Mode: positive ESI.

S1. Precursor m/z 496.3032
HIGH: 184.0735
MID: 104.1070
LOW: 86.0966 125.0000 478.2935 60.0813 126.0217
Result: [M+H]+ of PC 15:0, C23H46NO8P. Observed at 226 s.

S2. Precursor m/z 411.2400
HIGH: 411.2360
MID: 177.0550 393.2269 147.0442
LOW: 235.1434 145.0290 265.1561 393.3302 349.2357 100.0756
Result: No annotation. Observed at 228 s.

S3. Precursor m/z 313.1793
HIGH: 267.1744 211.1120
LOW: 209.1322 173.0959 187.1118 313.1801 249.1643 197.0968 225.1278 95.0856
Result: Ion formula C20H25O3+; adduct and structure open. Observed at 229 s.

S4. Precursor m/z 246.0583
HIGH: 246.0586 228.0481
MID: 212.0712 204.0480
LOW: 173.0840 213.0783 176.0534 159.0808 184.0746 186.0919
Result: C13H12NO2S+; most likely C13H11NO2S as [M+H]+. No structure assigned. Observed at 234 s.

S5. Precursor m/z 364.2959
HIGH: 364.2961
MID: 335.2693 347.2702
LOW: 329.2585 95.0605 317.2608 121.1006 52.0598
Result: Ion formula C21H38N3O2+; adduct and structure open. Observed at 235 s.

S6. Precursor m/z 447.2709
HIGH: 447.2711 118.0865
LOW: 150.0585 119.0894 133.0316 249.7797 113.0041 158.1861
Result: Unassigned. Observed at 237 s.

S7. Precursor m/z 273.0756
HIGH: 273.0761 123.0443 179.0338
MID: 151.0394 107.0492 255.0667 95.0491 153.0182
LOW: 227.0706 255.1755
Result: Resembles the [M+H]+ spectrum of Dihydrodaidzein (O=C1c2ccc(O)cc2OCC1c1ccc(O)cc1, m/z 257.0808); the precursor differs by +O. 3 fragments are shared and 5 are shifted. Ion C15H13O5+, neutral C15H12O5. Treat the relationship as a lead only. Observed at 241 s.

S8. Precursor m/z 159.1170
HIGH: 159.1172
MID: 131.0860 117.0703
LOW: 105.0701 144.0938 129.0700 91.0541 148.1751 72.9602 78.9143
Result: Ion formula C12H15+; adduct and structure open. Observed at 245 s.

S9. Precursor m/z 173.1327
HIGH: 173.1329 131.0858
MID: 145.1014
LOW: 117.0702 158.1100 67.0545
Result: Ion formula C13H17+; adduct and structure open. Observed at 245 s.
Ranked candidates: 19% 1,1,6-Trimethyl-1,2-dihydronaphthalene, Cc1ccc2c(c1)C=CCC2(C)C as [M+H]+ | 9% 4,6,7-trimethyl-1,2,3,4-tetrahydronaphthalen-1-ol, Cc1cc2c(cc1C)C(O)CCC2C as [M+H-H2O]+ | 5% 2,2,4,7-tetramethyl-1,3-dihydroinden-1-ol, Cc1ccc(C)c2c1CC(C)(C)C2O as [M+H-H2O]+ | 67% not listed

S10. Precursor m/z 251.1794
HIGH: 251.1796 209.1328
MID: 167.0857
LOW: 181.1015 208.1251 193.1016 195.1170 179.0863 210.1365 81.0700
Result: Ion formula C19H23+; adduct and structure open. Observed at 245 s.

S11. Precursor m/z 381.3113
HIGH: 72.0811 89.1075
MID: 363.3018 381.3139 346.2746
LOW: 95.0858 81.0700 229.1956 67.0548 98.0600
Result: C22H41N2O3+; most likely C22H40N2O3 as [M+H]+. No structure assigned. Observed at 247 s.
Ranked candidates for C22H40N2O3 [M+H]+: 11% CCCCCC(O)C=CC1CCC(=O)C1CCCCC(=O)NCCCCN (in silico) | 89% not listed

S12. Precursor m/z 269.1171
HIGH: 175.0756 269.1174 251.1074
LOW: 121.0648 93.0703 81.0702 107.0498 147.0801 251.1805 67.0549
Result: Ion formula C17H17O3+; adduct and structure open. Observed at 247 s.

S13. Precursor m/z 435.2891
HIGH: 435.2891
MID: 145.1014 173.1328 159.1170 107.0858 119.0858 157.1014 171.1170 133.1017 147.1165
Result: Ion formula C29H39O3+; adduct and structure open. Observed at 250 s.

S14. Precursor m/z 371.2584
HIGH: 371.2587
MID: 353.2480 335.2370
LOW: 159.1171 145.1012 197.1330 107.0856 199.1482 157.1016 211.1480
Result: Ion formula C24H35O3+; adduct and structure open. Likely class: Steroids and steroid derivatives. Observed at 251 s.

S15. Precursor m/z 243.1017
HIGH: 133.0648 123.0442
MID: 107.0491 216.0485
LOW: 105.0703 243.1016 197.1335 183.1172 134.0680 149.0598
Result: Level 2: Equol | C15H14O3 | [M+H]+ | c1(C2COc3cc(O)ccc3C2)ccc(O)cc1. (Isoflavonoids). Observed at 251 s.

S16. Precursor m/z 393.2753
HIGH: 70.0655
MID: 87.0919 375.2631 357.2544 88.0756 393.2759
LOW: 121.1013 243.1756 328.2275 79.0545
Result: C22H37N2O4+; most likely C22H36N2O4 as [M+H]+. No structure assigned. Observed at 251 s.

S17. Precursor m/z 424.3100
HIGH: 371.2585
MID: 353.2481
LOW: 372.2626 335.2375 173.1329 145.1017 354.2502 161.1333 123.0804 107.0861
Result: No annotation. Observed at 253 s.

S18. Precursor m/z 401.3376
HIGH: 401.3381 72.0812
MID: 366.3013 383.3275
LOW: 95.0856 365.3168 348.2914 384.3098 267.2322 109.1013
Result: C22H45N2O4+; most likely C22H44N2O4 as [M+H]+. No structure assigned. Observed at 253 s.

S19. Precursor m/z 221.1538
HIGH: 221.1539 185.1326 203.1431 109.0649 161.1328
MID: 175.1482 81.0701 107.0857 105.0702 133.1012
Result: Ion formula C14H21O2+; adduct and structure open. Observed at 254 s.

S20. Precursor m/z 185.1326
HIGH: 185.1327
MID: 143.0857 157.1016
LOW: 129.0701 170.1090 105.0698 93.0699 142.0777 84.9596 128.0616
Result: Ion formula C14H17+; adduct and structure open. Observed at 254 s.

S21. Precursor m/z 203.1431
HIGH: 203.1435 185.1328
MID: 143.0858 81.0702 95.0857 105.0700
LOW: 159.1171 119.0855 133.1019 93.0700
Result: Ion formula C14H19O+; adduct and structure open. Possibly an in-source product of S19. Observed at 254 s.

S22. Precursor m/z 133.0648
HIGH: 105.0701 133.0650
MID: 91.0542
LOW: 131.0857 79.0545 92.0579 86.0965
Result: Ion formula C9H9O+; adduct and structure open. Observed at 256 s.

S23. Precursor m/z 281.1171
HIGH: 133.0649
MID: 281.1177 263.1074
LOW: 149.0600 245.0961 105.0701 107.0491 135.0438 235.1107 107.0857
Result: Ion formula C18H17O3+; adduct and structure open. Likely class: Furanoid lignans. Observed at 257 s.
Ranked candidates for C18H18O4 [M+H-H2O]+: 30% Enterolactone, O=C1OCC(Cc2cccc(O)c2)C1Cc1cccc(O)c1 | 70% not listed

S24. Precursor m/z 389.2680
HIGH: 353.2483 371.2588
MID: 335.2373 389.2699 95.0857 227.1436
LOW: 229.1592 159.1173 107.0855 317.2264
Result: Ion formula C24H37O4+; adduct and structure open. Likely class: Steroids and steroid derivatives. Observed at 260 s.

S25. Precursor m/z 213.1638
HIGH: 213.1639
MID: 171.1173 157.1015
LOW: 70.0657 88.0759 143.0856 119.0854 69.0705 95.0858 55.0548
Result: The ion is best explained as C16H21+. Observed at 260 s.

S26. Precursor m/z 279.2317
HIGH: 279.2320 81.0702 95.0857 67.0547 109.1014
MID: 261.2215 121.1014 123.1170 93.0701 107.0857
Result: Ion formula C18H31O2+; adduct and structure open. Likely class: Fatty Acyls. Observed at 260 s.

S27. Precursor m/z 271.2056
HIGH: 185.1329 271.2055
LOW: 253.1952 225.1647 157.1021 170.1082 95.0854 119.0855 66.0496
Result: Ion formula C19H27O+; adduct and structure open. Observed at 261 s.

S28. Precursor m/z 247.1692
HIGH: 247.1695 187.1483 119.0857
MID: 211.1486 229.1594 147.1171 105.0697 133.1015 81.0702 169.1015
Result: Ion formula C16H23O2+; adduct and structure open. Observed at 262 s.

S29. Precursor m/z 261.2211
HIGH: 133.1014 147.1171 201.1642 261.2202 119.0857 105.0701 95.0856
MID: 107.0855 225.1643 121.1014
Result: Ion formula C18H29O+; adduct and structure open. Possibly an in-source product of S26. Observed at 262 s.

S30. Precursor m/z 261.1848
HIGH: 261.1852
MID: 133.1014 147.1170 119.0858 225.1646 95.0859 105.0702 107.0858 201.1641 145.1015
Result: Ion formula C17H25O2+; adduct and structure open. Observed at 263 s.

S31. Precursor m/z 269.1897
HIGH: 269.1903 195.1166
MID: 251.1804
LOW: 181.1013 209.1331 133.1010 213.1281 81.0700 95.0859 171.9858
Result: Ion formula C19H25O+; adduct and structure open. Observed at 264 s.

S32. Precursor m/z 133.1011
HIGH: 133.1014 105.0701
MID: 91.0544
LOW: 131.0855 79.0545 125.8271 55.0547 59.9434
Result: Ion formula C10H13+; adduct and structure open. Observed at 265 s.

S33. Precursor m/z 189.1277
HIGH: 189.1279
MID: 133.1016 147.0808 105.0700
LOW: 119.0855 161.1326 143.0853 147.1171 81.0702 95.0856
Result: Ion formula C13H17O+; adduct and structure open. Observed at 266 s.

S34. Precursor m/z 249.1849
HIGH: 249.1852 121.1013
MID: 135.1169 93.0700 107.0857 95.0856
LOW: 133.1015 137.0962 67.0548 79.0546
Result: Ion formula C16H25O2+; adduct and structure open. Observed at 266 s.

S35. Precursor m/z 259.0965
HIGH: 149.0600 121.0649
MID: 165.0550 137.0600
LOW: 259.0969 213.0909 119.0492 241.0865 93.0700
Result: C15H14O4, seen as [M+H]+; assigned to O-Desmethylangolensin, CC(C(=O)c1ccc(O)cc1O)c1ccc(O)cc1. Likely class: Stilbenes. Observed at 267 s.
Ranked candidates for C15H14O4 [M+H]+: 97% O-Desmethylangolensin, CC(C(=O)c1ccc(O)cc1O)c1ccc(O)cc1 | 3% not listed

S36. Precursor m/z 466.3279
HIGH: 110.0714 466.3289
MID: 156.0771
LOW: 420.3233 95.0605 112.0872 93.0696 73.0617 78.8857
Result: Ion formula C25H44N3O5+; adduct and structure open. Observed at 268 s.

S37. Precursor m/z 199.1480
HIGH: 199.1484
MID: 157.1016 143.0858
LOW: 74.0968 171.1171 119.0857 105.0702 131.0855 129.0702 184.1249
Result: Ion formula C15H19+; adduct and structure open. Observed at 269 s.

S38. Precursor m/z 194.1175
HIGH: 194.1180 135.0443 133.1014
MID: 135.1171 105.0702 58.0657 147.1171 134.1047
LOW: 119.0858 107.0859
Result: Ion formula C11H16NO2+; adduct and structure open. Observed at 269 s.
Ranked candidates for C11H16NO2 [M]+: 10% (4-carboxyphenyl)methyl-trimethylazanium, C[N+](C)(C)Cc1ccc(C(=O)O)cc1 | 90% not listed

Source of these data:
Organism or sample type: Mus musculus
Acquired on: Q Exactive
Study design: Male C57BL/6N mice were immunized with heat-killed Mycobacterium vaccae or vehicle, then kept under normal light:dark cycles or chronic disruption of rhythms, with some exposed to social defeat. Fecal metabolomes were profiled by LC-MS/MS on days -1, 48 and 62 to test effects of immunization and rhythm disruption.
Latitude and longitude as deposited: 40.10 N, 107.25 W
Setting: chronic disruption of rhythms
Strain: C57BL/6N
Method: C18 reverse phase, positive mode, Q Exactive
Material: feces
Time: day 62
Treatment: vehicle (borate-buffered saline)
Social defeat: SHC
Data set: ONR Primary - Stool
